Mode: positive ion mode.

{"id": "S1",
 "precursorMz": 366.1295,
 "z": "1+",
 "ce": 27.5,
 "ms2": [[70.065, 24, "C4H8N+"], [84.044, 58, "C4H6NO+"], [84.081, 15, "C5H10N+"], [94.065, 25, "C6H8N+"], [118.065, 21, "C8H8N+"], [120.044, 11, "C7H6NO+"], [120.081, 16, "C8H10N+"], [136.076, 42, "C8H10NO+"], [146.060, 100, "C9H8NO+"], [148.039, 16, "C8H6NO2+"], [174.055, 41, "C10H8NO2+"], [192.065, 16, "C10H10NO3+"], [202.050, 10, "C11H8NO3+"], [237.086, 19, "C11H13N2O4+"]]}
Assignment: Likely formula C16H19N3O7 ([M+H]+, ion C16H20N3O7+). Likely class: Carboxylic acids and derivatives.
Structure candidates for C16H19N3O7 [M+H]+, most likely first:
- NC(CCC(=O)NC(CC(=O)c1ccccc1NC=O)C(=O)O)C(=O)O (in silico) (0.15)
- not listed (0.85)

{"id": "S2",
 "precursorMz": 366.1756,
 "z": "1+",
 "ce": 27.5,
 "ms2": [[55.018, 9, "C3H3O+"], [57.034, 9, "C3H5O+"], [69.033, 45, "C4H5O+"], [81.033, 31, "C5H5O+"], [85.028, 100, "C4H5O2+"], [87.007, 58, "C3H3O3+"], [97.028, 30, "C5H5O2+"], [99.044, 12, "C5H7O2+"], [105.018, 42, "C3H5O4+"], [109.028, 26, "C6H5O2+"], [127.039, 52, "C6H7O3+"], [145.049, 19, "C6H9O4+"], [159.029, 11, "C6H7O5+"], [231.050, 11]]}
Assignment: Likely formula C15H24O9 ([M+NH4]+, ion C15H28NO9+).
Structure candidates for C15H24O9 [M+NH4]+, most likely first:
- CCC=CCCOC1OC(COC(=O)CC(=O)O)C(O)C(O)C1O (0.43)
- not listed (0.57)

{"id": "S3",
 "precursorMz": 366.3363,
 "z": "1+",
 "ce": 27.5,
 "ms2": [[55.055, 43, "C4H7+"], [67.054, 100, "C5H7+"], [69.070, 51, "C5H9+"], [79.054, 23, "C6H7+"], [81.070, 99, "C6H9+"], [83.085, 14, "C6H11+"], [86.060, 9, "C4H8NO+"], [91.054, 8, "C7H7+"], [93.070, 20, "C7H9+"], [95.085, 70, "C7H11+"], [107.085, 10, "C8H11+"], [109.101, 23, "C8H13+"], [307.262, 68, "C20H35O2+ (loss of C3H9N)"], [366.336, 90, "C23H44NO2+ precursor"]]}
Assignment: Composition C23H44NO2+; not identified further.

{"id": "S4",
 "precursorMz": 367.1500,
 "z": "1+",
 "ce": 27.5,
 "ms2": [[84.044, 27], [118.065, 36, "C8H8N+"], [120.080, 15], [126.055, 21], [130.065, 27, "C9H8N+"], [132.081, 17, "C9H10N+"], [144.081, 43, "C10H10N+"], [146.060, 100, "C9H8NO+"], [156.081, 24, "C11H10N+"], [188.070, 68, "C11H10NO2+"], [191.049, 18], [205.097, 14], [229.097, 25, "C13H13N2O2+"], [349.138, 30]]}
Assignment: Level 3: C17H22N2O7 | [M+H]+ | 1-beta-D-Glucopyranosyl-L-tryptophan or isomer | NC(Cc1cn(C2OC(CO)C(O)C(O)C2O)c2ccccc12)C(=O)O. (Nucleosides, nucleotides, and analogues / Nucleoside and nucleotide analogues).

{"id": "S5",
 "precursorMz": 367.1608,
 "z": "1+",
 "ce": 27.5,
 "ms2": [[57.034, 4], [67.054, 4], [69.033, 6, "C4H5O+"], [70.065, 5, "C4H8N+"], [71.049, 4], [109.101, 3], [120.081, 3], [147.091, 100, "C9H11N2+"], [189.102, 5, "C11H13N2O+"], [281.149, 81, "C14H21N2O4+ (loss of C2H2N2O2)"], [324.155, 5, "C15H22N3O5+ (loss of HNCO)"], [350.134, 21, "C16H20N3O6+ (loss of NH3)"]]}
Assignment: Level 4: C16H23N4O6+.

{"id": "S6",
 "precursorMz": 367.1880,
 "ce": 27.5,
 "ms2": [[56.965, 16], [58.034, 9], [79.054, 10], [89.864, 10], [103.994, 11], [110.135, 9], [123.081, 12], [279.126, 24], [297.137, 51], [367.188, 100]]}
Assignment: Unassigned.

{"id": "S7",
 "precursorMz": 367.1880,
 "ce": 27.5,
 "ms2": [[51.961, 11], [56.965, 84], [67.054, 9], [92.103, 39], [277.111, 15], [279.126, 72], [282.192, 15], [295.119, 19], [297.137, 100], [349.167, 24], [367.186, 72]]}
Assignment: No annotation.

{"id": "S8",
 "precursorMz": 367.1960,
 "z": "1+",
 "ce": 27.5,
 "ms2": [[55.055, 15, "C4H7+"], [67.054, 44, "C5H7+"], [81.070, 100, "C6H9+"], [83.085, 5, "C6H11+"], [84.044, 4], [85.028, 5, "C4H5O2+"], [91.054, 5, "C7H7+"], [120.081, 5], [123.117, 72, "C9H15+"], [130.050, 4], [136.076, 6], [141.127, 52, "C9H17O+"], [147.044, 6, "C9H7O2+"], [187.133, 16, "C10H19O3+"]]}
Assignment: Likely formula C16H30O9 ([M+H]+, ion C16H31O9+).

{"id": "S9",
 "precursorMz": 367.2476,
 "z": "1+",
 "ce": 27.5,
 "ms2": [[57.070, 10, "C4H9+"], [67.054, 4], [81.070, 4, "C6H9+"], [85.065, 4, "C5H9O+"], [95.049, 15, "C6H7O+"], [109.065, 3], [137.060, 19, "C8H9O2+"], [221.153, 100, "C14H21O2+"], [222.157, 3], [349.237, 13, "C21H33O4+ (loss of H2O)"]]}
Assignment: Composition C21H35O5+; not identified further.

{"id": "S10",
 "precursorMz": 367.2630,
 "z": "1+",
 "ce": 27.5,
 "ms2": [[67.054, 38, "C5H7+"], [79.054, 31, "C6H7+"], [81.070, 54, "C6H9+"], [91.054, 47, "C7H7+"], [93.070, 77, "C7H9+"], [95.085, 47, "C7H11+"], [105.070, 100, "C8H9+"], [107.086, 49, "C8H11+"], [109.101, 30, "C8H13+"], [119.085, 71, "C9H11+"], [131.085, 39, "C10H11+"], [133.101, 48, "C10H13+"], [145.101, 40, "C11H13+"], [157.101, 32, "C12H13+"]]}
Assignment: Composition C25H35O2+; not identified further. Likely class: Prenol lipids.
Structure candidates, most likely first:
- CC(C=O)=CC=CC=C(C)C=CC=C(C)C=CC1C(C)=CC(O)CC1(C)C as [M+H]+ (0.19)
- CC(C=O)=CC=CC=C(C)C=CC=C(C)C=CC1(O)C(C)(C)CCCC1(C)O as [M+H-H2O]+ (0.08)
- not listed (0.73)

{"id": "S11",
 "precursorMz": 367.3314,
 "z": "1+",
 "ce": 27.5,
 "ms2": [[84.081, 100, "C5H10N+"], [129.102, 79, "C6H13N2O+"], [349.320, 3, "C22H41N2O+ (loss of H2O)"], [367.330, 6, "C22H43N2O2+ precursor"]]}
Assignment: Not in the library, but it fragments like Lys-C16:0 (CCCCCCCCCCCCCCCC(=O)NC(CCCCN)C(=O)O) offset by -18.0106 = -H2O. That gives C22H43N2O2+. Probably water lost: an anhydro form, or an in-source dehydration ion of the same compound; the site is not known. The link is tentative.

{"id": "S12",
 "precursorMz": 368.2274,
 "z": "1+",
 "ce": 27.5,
 "ms2": [[55.054, 17, "C4H7+"], [57.034, 9, "C3H5O+"], [69.033, 49, "C4H5O+"], [69.070, 100, "C5H9+"], [81.033, 34, "C5H5O+"], [85.028, 83, "C4H5O2+"], [97.028, 20, "C5H5O2+"], [99.044, 12, "C5H7O2+"], [109.028, 35, "C6H5O2+"], [111.117, 19, "C8H15+"], [127.039, 47, "C6H7O3+"], [129.127, 13, "C8H17O+"], [187.060, 15, "C8H11O5+"], [205.070, 22]]}
Assignment: Likely formula C16H30O8 ([M+NH4]+, ion C16H34NO8+). Likely class: Fatty Acyls.

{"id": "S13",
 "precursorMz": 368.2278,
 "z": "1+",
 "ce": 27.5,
 "ms2": [[57.034, 7, "C3H5O+"], [61.029, 15, "C2H5O2+"], [69.034, 21, "C4H5O+"], [69.070, 11, "C5H9+"], [81.033, 9, "C5H5O+"], [83.085, 5, "C6H11+"], [85.028, 100, "C4H5O2+"], [91.039, 5, "C3H7O3+"], [97.028, 27, "C5H5O2+"], [99.044, 5, "C5H7O2+"], [109.028, 9, "C6H5O2+"], [127.039, 16, "C6H7O3+"], [143.143, 6, "C9H19O+"], [145.049, 21, "C6H9O4+"]]}
Assignment: Likely formula C16H30O8 ([M+NH4]+, ion C16H34NO8+). Likely class: Fatty Acyls.

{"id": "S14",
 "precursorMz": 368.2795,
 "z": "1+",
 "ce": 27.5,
 "ms2": [[55.054, 8, "C4H7+"], [57.070, 4], [60.045, 100, "C2H6NO+"], [67.054, 31, "C5H7+"], [69.070, 9, "C5H9+"], [79.054, 7, "C6H7+"], [81.070, 28, "C6H9+"], [88.039, 24, "C3H6NO2+"], [91.054, 49, "C7H7+"], [93.070, 8, "C7H9+"], [95.085, 20, "C7H11+"], [105.070, 4], [106.050, 77, "C3H8NO3+"], [109.101, 9, "C8H13+"]]}
Assignment: Composition C21H38NO4+; not identified further. Likely class: Carboxylic acids and derivatives.

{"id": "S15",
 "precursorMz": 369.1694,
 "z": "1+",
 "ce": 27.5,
 "ms2": [[53.039, 5, "C4H5+"], [91.054, 7, "C7H7+"], [95.049, 16, "C6H7O+"], [105.033, 100, "C7H5O+"], [105.070, 15, "C8H9+"], [119.085, 8, "C9H11+"], [131.085, 6, "C10H11+"], [133.101, 9, "C10H13+"], [145.101, 5, "C11H13+"], [156.093, 9], [196.088, 5], [199.111, 12, "C14H15O+"], [211.112, 8, "C15H15O+"], [229.122, 7, "C15H17O2+"]]}
Assignment: Tentative composition C22H25O5+.

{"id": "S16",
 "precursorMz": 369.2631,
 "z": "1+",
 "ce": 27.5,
 "ms2": [[55.055, 43, "C4H7+"], [67.054, 44, "C5H7+"], [69.070, 49, "C5H9+"], [71.085, 46, "C5H11+"], [79.054, 37, "C6H7+"], [81.070, 69, "C6H9+"], [93.070, 54, "C7H9+"], [95.085, 50, "C7H11+"], [105.070, 39, "C8H9+"], [107.085, 38, "C8H11+"], [109.065, 61, "C7H9O+"], [165.127, 100, "C11H17O+"], [289.215, 65, "C19H29O2+ (loss of C2H8O3)"], [351.252, 79, "C21H35O4+ (loss of H2O)"]]}
Assignment: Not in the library, but it fragments like Protolichesterinic acid (C=C1C(=O)OC(CCCCCCCCCCCCC)C1C(=O)O) offset by +44.0262 = +C2H4O. Ion C21H37O5+, neutral C21H36O5. The link is tentative.

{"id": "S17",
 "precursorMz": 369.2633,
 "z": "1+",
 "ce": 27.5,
 "ms2": [[55.055, 48, "C4H7+"], [67.054, 34, "C5H7+"], [69.070, 49, "C5H9+"], [71.085, 38, "C5H11+"], [79.054, 34, "C6H7+"], [81.070, 67, "C6H9+"], [93.070, 45, "C7H9+"], [95.085, 40, "C7H11+"], [105.070, 38, "C8H9+"], [109.065, 69, "C7H9O+"], [165.127, 100, "C11H17O+"], [289.216, 75, "C19H29O2+ (loss of C2H8O3)"], [333.242, 36, "C21H33O3+ (loss of 2 H2O)"], [351.252, 82, "C21H35O4+ (loss of H2O)"]]}
Assignment: Level 3: related to the [M+H]+ ion of Protolichesterinic acid, C=C1C(=O)OC(CCCCCCCCCCCCC)C1C(=O)O, with +C2H4O (+44.0262 Da). Formula C21H36O5, [M+H]+. The scaffold is a hypothesis.

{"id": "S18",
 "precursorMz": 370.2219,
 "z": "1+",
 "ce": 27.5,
 "ms2": [[67.054, 19, "C5H7+"], [81.070, 24, "C6H9+"], [93.070, 18, "C7H9+"], [95.085, 19, "C7H11+"], [105.070, 29, "C8H9+"], [109.101, 41, "C8H13+"], [119.085, 21, "C9H11+"], [133.101, 14, "C10H13+"], [137.096, 15, "C9H13O+"], [153.091, 17, "C9H13O2+"], [271.169, 56, "C18H23O2+ (loss of CH9NO4)"], [289.179, 23, "C18H25O3+ (loss of CH7NO3)"], [307.189, 12, "C18H27O4+ (loss of CH5NO2)"], [335.184, 100, "C19H27O5+ (loss of H2O + NH3)"]]}
Assignment: Likely formula C19H28O6 ([M+NH4]+, ion C19H32NO6+).

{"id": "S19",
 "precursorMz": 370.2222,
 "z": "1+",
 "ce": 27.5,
 "ms2": [[67.054, 18, "C5H7+"], [81.070, 34, "C6H9+"], [93.070, 11, "C7H9+"], [95.085, 22, "C7H11+"], [107.086, 15, "C8H11+"], [109.101, 43, "C8H13+"], [119.086, 11, "C9H11+"], [123.080, 18, "C8H11O+"], [137.096, 21, "C9H13O+"], [153.091, 13, "C9H13O2+"], [271.168, 12, "C18H23O2+ (loss of CH9NO4)"], [273.185, 15, "C18H25O2+ (loss of CH7NO4)"], [289.180, 12, "C18H25O3+ (loss of CH7NO3)"], [317.174, 100, "C19H25O4+ (loss of 2 H2O + NH3)"]]}
Assignment: Likely formula C19H28O6 ([M+NH4]+, ion C19H32NO6+).

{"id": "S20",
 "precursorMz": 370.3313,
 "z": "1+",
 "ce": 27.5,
 "ms2": [[57.070, 12, "C4H9+"], [69.070, 5, "C5H9+"], [86.096, 100, "C5H12N+"], [91.054, 81, "C7H7+"], [95.085, 3], [132.102, 35, "C6H14NO2+"]]}
Assignment: Likely formula C22H43NO3 ([M+H]+, ion C22H44NO3+). Likely class: Carboxylic acids and derivatives.
Structure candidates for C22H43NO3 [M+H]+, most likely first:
- Leu-C16:0, CCCCCCCCCCCCCCCC(=O)NC(CC(C)C)C(=O)O (0.30)
- N-Palmitoyl isoleucine, CCCCCCCCCCCCCCCC(=O)NC(C(=O)O)C(C)CC (0.09)
- not listed (0.61)

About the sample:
Study organism: Glycine max
Instrument: Q Exactive
Title: Reference metabolome of Glycine max, several tissues, redundant spectra removed
